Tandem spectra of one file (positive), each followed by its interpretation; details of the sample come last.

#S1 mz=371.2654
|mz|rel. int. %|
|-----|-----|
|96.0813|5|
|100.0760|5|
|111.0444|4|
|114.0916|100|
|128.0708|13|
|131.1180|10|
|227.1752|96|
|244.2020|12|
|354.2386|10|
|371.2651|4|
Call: C18H35N4O4+; most likely C18H34N4O4 as [M+H]+. No structure assigned. RT = 155 s.
Ranked candidates for C18H34N4O4 [M+H]+: NC(=O)CCCCCNC(=O)CCCCCNC(=O)CCCCC(N)=O (in silico), p=0.22; something else, p=0.78

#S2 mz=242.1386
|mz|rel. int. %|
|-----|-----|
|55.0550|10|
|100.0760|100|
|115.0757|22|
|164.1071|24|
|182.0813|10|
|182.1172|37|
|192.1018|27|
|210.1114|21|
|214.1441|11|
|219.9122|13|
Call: Ion formula C12H20NO4+; adduct and structure open. RT = 165 s

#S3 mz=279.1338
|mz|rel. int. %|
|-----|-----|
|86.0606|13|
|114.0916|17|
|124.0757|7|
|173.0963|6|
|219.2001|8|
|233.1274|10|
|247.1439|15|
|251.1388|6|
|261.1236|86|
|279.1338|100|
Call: Ion formula C14H19N2O4+; adduct and structure open. RT = 172 s

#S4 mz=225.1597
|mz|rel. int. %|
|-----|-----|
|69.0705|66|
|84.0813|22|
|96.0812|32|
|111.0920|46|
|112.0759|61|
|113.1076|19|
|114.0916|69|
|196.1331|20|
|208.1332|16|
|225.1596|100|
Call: Ion formula C12H21N2O2+; adduct and structure open. RT = 133 s

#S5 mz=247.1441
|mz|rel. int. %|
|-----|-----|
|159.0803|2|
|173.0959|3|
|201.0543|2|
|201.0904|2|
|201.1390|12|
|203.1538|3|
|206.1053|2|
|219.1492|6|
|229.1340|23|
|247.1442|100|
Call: Ion formula C14H19N2O2+; adduct and structure open. RT = 140 s

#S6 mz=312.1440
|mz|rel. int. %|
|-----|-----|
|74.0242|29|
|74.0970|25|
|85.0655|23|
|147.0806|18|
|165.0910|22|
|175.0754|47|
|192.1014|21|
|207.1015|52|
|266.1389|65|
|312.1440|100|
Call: C15H22NO6+; most likely C15H21NO6 as [M+H]+. No structure assigned. RT = 167 s.
Ranked candidates for C15H21NO6 [M+H]+: Domoic acid, CC(=CC=CC(C)C(=O)O)C1CNC(C(=O)O)C1CC(=O)O, p=0.40; something else, p=0.60

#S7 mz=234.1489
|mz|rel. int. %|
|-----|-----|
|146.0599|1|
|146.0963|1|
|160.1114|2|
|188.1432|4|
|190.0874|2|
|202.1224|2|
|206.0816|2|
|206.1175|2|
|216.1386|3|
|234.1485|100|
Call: Ion formula C14H20NO2+; adduct and structure open. RT = 168 s

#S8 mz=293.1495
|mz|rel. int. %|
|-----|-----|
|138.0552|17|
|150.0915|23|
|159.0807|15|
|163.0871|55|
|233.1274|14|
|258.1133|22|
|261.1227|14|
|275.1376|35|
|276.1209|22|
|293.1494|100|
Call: Ion formula C15H21N2O4+; adduct and structure open. RT = 164 s

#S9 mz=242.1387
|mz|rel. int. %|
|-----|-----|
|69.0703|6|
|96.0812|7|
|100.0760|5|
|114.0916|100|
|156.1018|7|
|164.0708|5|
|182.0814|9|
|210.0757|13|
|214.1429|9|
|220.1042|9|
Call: Ion formula C12H20NO4+; adduct and structure open. RT = 144 s.
Ranked candidates: 6-(5-carboxypentylamino)-6-oxohexanoic acid, O=C(O)CCCCCNC(=O)CCCCC(=O)O as [M+H-H2O]+, p=0.17; 6-(2,7-dioxoazepan-1-yl)hexanoic acid, O=C(O)CCCCCN1C(=O)CCCCC1=O as [M+H]+, p=0.05; something else, p=0.78

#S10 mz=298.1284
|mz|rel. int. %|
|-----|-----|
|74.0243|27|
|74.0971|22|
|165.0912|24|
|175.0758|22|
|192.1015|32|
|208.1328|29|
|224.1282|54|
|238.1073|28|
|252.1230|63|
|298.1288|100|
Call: C14H20NO6+; most likely C14H19NO6 as [M+H]+. No structure assigned. RT = 137 s

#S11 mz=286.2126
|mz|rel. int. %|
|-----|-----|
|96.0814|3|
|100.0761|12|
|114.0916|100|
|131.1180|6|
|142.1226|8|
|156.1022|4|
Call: C14H28N3O3+; most likely C14H27N3O3 as [M+H]+. No structure assigned. Class: Carboximidic acids and derivatives. RT = 144 s.
Ranked candidates for C14H27N3O3 [M+H]+: 6-acetamido-N-(4-acetamidobutyl)hexanamide, CC(=O)NCCCCCC(=O)NCCCCNC(C)=O, p=0.41; something else, p=0.59

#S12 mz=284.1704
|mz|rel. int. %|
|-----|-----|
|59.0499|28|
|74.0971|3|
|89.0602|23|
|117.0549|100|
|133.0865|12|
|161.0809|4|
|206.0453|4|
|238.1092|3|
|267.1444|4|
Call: C11H26NO7+; most likely C11H22O7 as [M+NH4]+. No structure assigned. RT = 155 s.
Ranked candidates for C11H22O7 [M+NH4]+: COC(=O)COCCOCCOCCOCCO, p=0.19; something else, p=0.81

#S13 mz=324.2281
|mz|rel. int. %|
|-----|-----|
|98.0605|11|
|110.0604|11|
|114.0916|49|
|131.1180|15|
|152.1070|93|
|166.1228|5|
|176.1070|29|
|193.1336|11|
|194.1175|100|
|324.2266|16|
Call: Ion formula C17H30N3O3+; adduct and structure open. RT = 169 s

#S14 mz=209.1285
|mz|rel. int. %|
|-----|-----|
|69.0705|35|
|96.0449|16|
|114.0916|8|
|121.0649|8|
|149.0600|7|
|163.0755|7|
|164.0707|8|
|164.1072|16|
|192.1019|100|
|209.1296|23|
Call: Ion formula C11H17N2O2+; adduct and structure open. RT = 141 s

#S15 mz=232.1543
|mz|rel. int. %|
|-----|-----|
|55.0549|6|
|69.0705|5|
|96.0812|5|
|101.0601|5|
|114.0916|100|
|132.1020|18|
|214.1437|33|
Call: Ion formula C11H22NO4+; adduct and structure open. RT = 150 s

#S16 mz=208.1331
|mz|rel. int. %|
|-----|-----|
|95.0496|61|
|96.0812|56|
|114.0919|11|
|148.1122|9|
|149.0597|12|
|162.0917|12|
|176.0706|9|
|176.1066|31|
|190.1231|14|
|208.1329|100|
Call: Ion formula C12H18NO2+; adduct and structure open. RT = 135 s

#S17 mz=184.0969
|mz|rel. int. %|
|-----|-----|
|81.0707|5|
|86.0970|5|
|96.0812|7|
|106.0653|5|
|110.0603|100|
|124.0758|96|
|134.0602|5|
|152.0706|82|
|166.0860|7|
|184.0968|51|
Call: C9H14NO3+; most likely C9H13NO3 as [M+H]+. No structure assigned. RT = 170 s

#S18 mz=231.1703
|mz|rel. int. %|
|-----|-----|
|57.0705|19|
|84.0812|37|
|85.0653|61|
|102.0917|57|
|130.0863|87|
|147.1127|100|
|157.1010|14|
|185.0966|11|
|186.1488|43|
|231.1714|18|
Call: C11H23N2O3+; most likely C11H22N2O3 as [M+H]+. No structure assigned. RT = 164 s

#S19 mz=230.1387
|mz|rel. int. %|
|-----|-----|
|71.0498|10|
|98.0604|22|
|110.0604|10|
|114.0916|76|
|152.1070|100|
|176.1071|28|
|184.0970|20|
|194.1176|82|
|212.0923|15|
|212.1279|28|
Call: C11H20NO4+; most likely C11H19NO4 as [M+H]+. No structure assigned. RT = 159 s

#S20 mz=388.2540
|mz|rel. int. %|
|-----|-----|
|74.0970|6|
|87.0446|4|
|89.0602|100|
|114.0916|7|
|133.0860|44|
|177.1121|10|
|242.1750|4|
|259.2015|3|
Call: Octaethylene glycol, OCCOCCOCCOCCOCCOCCOCCOCCO; C16H34O9, [M+NH4]+. No standard was run. Class: Organooxygen compounds. RT = 170 s.
Ranked candidates for C16H34O9 [M+NH4]+: Octaethylene glycol, OCCOCCOCCOCCOCCOCCOCCOCCO, p=0.90; something else, p=0.10

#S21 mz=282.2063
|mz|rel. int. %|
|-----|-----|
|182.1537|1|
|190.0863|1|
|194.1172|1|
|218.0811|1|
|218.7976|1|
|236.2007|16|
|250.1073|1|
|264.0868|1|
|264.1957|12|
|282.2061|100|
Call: Ion formula C16H28NO3+; adduct and structure open. RT = 159 s

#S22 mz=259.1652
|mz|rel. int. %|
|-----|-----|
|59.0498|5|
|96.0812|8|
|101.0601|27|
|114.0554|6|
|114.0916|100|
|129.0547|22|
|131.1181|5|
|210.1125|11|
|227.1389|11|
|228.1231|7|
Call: C12H23N2O4+; most likely C12H22N2O4 as [M+H]+. No structure assigned. RT = 156 s

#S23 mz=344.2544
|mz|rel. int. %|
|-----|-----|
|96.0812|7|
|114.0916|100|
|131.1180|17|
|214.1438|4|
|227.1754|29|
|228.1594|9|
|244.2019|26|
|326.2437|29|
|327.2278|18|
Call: C17H34N3O4+; most likely C17H33N3O4 as [M+H]+. No structure assigned. RT = 160 s

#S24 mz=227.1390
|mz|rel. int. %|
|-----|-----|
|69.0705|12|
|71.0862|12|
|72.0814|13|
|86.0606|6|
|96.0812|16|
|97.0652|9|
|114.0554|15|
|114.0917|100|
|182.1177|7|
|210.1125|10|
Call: Ion formula C11H19N2O3+; adduct and structure open. RT = 157 s

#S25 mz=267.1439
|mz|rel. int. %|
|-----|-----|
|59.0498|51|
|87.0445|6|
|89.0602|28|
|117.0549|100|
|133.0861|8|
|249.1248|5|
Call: C11H23O7+; most likely C11H22O7 as [M+H]+. No structure assigned. Class: Carboxylic acids and derivatives. RT = 154 s.
Ranked candidates for C11H22O7 [M+H]+: COC(=O)COCCOCCOCCOCCO, p=0.22; something else, p=0.78

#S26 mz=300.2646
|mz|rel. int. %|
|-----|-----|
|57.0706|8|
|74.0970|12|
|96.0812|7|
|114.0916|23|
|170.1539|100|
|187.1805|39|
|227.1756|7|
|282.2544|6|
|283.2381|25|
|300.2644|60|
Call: C16H34N3O2+; most likely C16H33N3O2 as [M+H]+. No structure assigned. RT = 159 s

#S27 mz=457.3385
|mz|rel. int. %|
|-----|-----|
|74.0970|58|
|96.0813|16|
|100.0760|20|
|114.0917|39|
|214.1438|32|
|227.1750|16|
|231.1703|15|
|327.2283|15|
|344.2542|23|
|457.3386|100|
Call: C23H45N4O5+; most likely C23H44N4O5 as [M+H]+. No structure assigned. RT = 156 s.
Ranked candidates for C23H44N4O5 [M+H]+: COC(=O)CCCNC(=O)CCCCCNC(=O)CCCCCNC(=O)CCCCCN (in silico), p=0.12; something else, p=0.88

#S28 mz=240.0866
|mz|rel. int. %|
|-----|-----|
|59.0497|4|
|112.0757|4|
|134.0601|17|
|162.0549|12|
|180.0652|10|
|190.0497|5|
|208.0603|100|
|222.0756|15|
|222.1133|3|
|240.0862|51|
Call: C11H14NO5+; most likely C11H13NO5 as [M+H]+. No structure assigned. RT = 173 s

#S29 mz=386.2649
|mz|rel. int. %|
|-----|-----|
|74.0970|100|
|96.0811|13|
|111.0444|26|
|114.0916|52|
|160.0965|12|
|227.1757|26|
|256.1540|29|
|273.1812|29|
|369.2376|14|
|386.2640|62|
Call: C19H36N3O5+; most likely C19H35N3O5 as [M+H]+. No structure assigned. RT = 136 s

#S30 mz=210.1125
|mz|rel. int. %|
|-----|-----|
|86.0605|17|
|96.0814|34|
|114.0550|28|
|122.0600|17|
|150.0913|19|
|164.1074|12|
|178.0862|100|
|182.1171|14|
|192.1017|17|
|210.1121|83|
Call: Ion formula C11H16NO3+; adduct and structure open. RT = 166 s

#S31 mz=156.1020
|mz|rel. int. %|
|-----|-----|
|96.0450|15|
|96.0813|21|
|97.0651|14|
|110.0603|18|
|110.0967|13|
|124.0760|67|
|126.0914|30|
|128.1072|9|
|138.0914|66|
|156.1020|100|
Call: Ion formula C8H14NO2+; adduct and structure open. RT = 140 s

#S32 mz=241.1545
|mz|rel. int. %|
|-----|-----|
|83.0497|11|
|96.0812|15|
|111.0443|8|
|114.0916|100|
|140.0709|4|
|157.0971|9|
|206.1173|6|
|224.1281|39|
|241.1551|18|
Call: Ion formula C12H21N2O3+; adduct and structure open. RT = 150 s

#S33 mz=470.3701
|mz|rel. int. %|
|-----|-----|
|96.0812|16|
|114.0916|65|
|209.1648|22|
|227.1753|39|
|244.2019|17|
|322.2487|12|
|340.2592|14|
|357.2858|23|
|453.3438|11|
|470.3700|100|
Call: Ion formula C24H48N5O4+; adduct and structure open. RT = 147 s

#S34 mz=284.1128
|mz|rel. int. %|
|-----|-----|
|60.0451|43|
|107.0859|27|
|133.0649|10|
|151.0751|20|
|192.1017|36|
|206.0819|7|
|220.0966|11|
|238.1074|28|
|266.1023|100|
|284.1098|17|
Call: C13H18NO6+; most likely C13H17NO6 as [M+H]+. No structure assigned. RT = 149 s

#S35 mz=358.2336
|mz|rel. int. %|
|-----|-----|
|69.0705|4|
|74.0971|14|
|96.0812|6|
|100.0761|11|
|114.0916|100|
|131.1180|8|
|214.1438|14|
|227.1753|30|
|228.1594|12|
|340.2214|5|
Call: C17H32N3O5+; most likely C17H31N3O5 as [M+H]+. No structure assigned. RT = 165 s.
Ranked candidates for C17H31N3O5 [M+H]+: NC(=O)CCCCCNC(=O)CCCCCNC(=O)CCCC(=O)O (in silico), p=0.16; something else, p=0.84

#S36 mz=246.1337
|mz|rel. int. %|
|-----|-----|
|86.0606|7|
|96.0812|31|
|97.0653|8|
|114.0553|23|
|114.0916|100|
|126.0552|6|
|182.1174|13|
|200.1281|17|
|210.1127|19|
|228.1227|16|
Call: C11H20NO5+; most likely C11H19NO5 as [M+H]+. No structure assigned. RT = 156 s.
Ranked candidates for C11H19NO5 [M+H]+: 6-(4-carboxybutanoylamino)hexanoic acid, O=C(O)CCCCCNC(=O)CCCC(=O)O (in silico), p=0.19; something else, p=0.81

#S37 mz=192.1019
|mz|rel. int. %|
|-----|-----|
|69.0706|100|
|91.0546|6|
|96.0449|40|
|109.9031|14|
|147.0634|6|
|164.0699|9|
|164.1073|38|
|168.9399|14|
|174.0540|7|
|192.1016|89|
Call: Ion formula C11H14NO2+; adduct and structure open. RT = 140 s

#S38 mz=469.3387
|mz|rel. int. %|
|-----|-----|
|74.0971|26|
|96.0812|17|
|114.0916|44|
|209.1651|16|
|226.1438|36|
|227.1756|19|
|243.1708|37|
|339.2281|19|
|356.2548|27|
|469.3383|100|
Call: Ion formula C24H45N4O5+; adduct and structure open. RT = 154 s

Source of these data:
Source given for the study: environmental samples
Mass spectrometer: Q Exactive
Study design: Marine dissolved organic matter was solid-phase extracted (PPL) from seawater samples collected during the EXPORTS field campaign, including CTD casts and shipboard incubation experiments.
Method: LC-MS/MS positive mode, Q Exactive
Material: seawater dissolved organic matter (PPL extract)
Setting: CTD cast seawater
Study: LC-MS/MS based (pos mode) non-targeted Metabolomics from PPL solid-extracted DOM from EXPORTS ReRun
